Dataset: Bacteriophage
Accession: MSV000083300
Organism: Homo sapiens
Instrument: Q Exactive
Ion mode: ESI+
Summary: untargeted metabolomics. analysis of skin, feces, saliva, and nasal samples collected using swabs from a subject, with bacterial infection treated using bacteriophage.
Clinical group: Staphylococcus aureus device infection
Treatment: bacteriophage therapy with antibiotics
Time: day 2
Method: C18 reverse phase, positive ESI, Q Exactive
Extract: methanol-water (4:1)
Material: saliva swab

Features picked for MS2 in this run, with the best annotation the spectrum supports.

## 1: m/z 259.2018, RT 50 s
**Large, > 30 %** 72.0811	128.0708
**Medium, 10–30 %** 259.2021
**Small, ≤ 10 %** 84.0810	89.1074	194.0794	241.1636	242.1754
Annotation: Ion C13H27N2O3+, likely [M+H]+ of C13H26N2O3; structure open. Estimated probability 0.94.
Peak assignments: 72.0811 = C4H10N+; 128.0708 = C6H10NO2+; 242.1754 = C13H24NO3+ (loss of NH3); 259.2021 = C13H27N2O3+ precursor

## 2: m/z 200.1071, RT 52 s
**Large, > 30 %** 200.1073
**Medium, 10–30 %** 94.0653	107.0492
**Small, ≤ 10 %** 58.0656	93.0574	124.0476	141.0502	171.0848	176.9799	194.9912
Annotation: Ion C13H14NO+, likely [M+H]+ of C13H13NO; structure open. Estimated probability 0.96.
Peak assignments: 58.0656 = C3H8N+; 93.0574 = C6H7N+•; 94.0653 = C6H8N+; 107.0492 = C7H7O+ (loss of C6H7N); 200.1073 = C13H14NO+ precursor
Possible structures for C13H13NO [M+H]+ (probability): 0.13 2-(anilinomethyl)phenol, Oc1ccccc1CNc1ccccc1; 0.87 other

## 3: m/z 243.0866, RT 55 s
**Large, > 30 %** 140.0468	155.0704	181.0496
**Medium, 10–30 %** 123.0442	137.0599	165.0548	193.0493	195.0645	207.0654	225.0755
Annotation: Ion C11H15O6+, likely [M+H]+ of C11H14O6; structure open. Estimated probability 0.99.
Peak assignments: 123.0442 = C7H7O2+; 137.0599 = C8H9O2+; 140.0468 = C7H8O3+•; 155.0704 = C8H11O3+ (loss of C3H4O3); 165.0548 = C9H9O3+ (loss of C2H6O3); 181.0496 = C9H9O4+ (loss of C2H6O2); 193.0493 = C10H9O4+ (loss of CH6O2); 195.0645 = C10H11O4+ (loss of CH4O2); 207.0654 = C11H11O4+ (loss of 2 H2O); 225.0755 = C11H13O5+ (loss of H2O)
Possible structures for C11H14O6 [M+H]+ (probability): 0.48 2,3-dihydroxy-1-(4-hydroxy-3,5-dimethoxyphenyl)propan-1-one, COc1cc(C(=O)C(O)CO)cc(OC)c1O; 0.04 methyl 2-hydroxy-2-(4-hydroxy-3,5-dimethoxyphenyl)acetate, COC(=O)C(O)c1cc(OC)c(O)c(OC)c1; 0.48 other

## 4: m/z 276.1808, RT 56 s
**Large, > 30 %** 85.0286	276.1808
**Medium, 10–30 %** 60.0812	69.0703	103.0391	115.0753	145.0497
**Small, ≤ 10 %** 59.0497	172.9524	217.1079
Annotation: Fragments are those of a acylcarnitine. Mass fits CAR 6:0;O, C13H25NO5, as [M+H]+.
Peak assignments: 59.0497 = C3H7O+; 60.0812 = C3H10N+; 69.0703 = C5H9+; 85.0286 = C4H5O2+; 103.0391 = C4H7O3+; 115.0753 = C6H11O2+; 145.0497 = C6H9O4+; 217.1079 = C10H17O5+ (loss of C3H9N); 276.1808 = C13H26NO5+ precursor

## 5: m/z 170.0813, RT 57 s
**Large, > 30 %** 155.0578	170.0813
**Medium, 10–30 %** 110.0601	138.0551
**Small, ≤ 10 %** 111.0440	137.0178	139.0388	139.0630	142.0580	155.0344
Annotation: Ion C8H12NO3+, likely [M+H]+ of C8H11NO3; structure open. Likely class: Phenols. Estimated probability 0.92.
Peak assignments: 110.0601 = C6H8NO+ (loss of C2H4O2); 111.0440 = C6H7O2+ (loss of C2H5NO); 138.0551 = C7H8NO2+ (loss of CH4O); 139.0388 = C7H7O3+ (loss of CH5N); 139.0630 = C7H9NO2+•; 155.0578 = C7H9NO3+•; 170.0813 = C8H12NO3+ precursor

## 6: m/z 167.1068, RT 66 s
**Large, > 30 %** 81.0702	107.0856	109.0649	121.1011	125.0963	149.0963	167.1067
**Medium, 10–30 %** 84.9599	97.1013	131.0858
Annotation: The ion is C10H15O2+. Estimated probability 1.00.
Peak assignments: 81.0702 = C6H9+ (loss of C4H6O2); 97.1013 = C7H13+ (loss of C3H2O2); 107.0856 = C8H11+ (loss of C2H4O2); 109.0649 = C7H9O+ (loss of C3H6O); 121.1011 = C9H13+ (loss of CH2O2); 125.0963 = C8H13O+ (loss of C2H2O); 131.0858 = C10H11+ (loss of 2 H2O); 149.0963 = C10H13O+ (loss of H2O); 167.1067 = C10H15O2+ precursor

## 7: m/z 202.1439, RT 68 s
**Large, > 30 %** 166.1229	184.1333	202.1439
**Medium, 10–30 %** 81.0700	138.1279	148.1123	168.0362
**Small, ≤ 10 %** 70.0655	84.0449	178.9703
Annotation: Ion C10H20NO3+, likely [M+H]+ of C10H19NO3; structure open. Estimated probability 0.79.
Peak assignments: 70.0655 = C4H8N+; 81.0700 = C6H9+; 84.0449 = C4H6NO+; 138.1279 = C9H16N+ (loss of CH2O2 + H2O); 148.1123 = C10H14N+ (loss of 3 H2O); 166.1229 = C10H16NO+ (loss of 2 H2O); 184.1333 = C10H18NO2+ (loss of H2O); 202.1439 = C10H20NO3+ precursor
Possible structures for C10H19NO3 [M+H]+ (probability): 0.10 10-amino-9-oxodecanoic acid, NCC(=O)CCCCCCCC(=O)O; 0.90 other

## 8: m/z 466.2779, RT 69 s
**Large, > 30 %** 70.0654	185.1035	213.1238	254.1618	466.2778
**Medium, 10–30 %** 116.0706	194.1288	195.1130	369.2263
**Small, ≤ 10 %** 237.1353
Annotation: Ion C21H36N7O5+, likely [M+H]+ of C21H35N7O5; structure open. Likely class: Polypeptides. Estimated probability 0.96.
Peak assignments: 70.0654 = C4H8N+; 116.0706 = C5H10NO2+; 185.1035 = C7H13N4O2+; 194.1288 = C10H16N3O+; 195.1130 = C10H15N2O2+; 213.1238 = C10H17N2O3+; 237.1353 = C11H17N4O2+; 254.1618 = C11H20N5O2+; 466.2778 = C21H36N7O5+ precursor
Possible structures for C21H35N7O5 [M+H]+ (probability): 0.19 N=C(N)NCCCC(NC(=O)C1CCCN1)C(=O)N1CCCC1C(=O)N1CCCC1C(=O)O (in silico); 0.03 N=C(N)NCCCC(N)C(=O)N1CCCC1C(=O)N1CCCC1C(=O)N1CCCC1C(=O)O (in silico); 0.78 other

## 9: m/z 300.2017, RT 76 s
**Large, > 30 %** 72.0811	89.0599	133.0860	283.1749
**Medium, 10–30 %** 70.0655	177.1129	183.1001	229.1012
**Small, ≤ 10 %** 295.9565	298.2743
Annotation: The ion is C12H30NO7+. Likely class: Organooxygen compounds. Estimated probability 1.00.
Peak assignments: 89.0599 = C4H9O2+; 133.0860 = C6H13O3+; 283.1749 = C12H27O7+ (loss of NH3)

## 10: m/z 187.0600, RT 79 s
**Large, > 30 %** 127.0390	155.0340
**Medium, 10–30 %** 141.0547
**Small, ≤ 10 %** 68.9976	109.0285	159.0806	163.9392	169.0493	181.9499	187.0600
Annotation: Ion C8H11O5+, likely [M+H]+ of C8H10O5; structure open. Estimated probability 0.97.
Peak assignments: 109.0285 = C6H5O2+ (loss of C2H6O3); 127.0390 = C6H7O3+ (loss of C2H4O2); 141.0547 = C7H9O3+ (loss of CH2O2); 155.0340 = C7H7O4+ (loss of CH4O); 169.0493 = C8H9O4+ (loss of H2O); 187.0600 = C8H11O5+ precursor
Possible structures for C8H10O5 [M+H]+ (probability): 0.08 5,6-dimethoxybenzene-1,2,4-triol, COc1c(O)cc(O)c(O)c1OC; 0.07 3,6-dimethoxybenzene-1,2,4-triol, COc1cc(O)c(OC)c(O)c1O (in silico); 0.04 2,4-dimethoxybenzene-1,3,5-triol, COc1c(O)cc(O)c(OC)c1O; 0.04 4R-Talactone B, COC(=O)CC1=C(O)C(=O)OC1C; 0.77 other

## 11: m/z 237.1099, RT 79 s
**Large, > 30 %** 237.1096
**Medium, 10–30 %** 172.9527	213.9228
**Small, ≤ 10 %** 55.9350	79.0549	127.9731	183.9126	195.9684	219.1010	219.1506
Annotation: No annotation.

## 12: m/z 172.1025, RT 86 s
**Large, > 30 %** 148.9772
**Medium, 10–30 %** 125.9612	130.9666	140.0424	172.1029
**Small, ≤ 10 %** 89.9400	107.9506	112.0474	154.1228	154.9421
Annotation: Unknown.
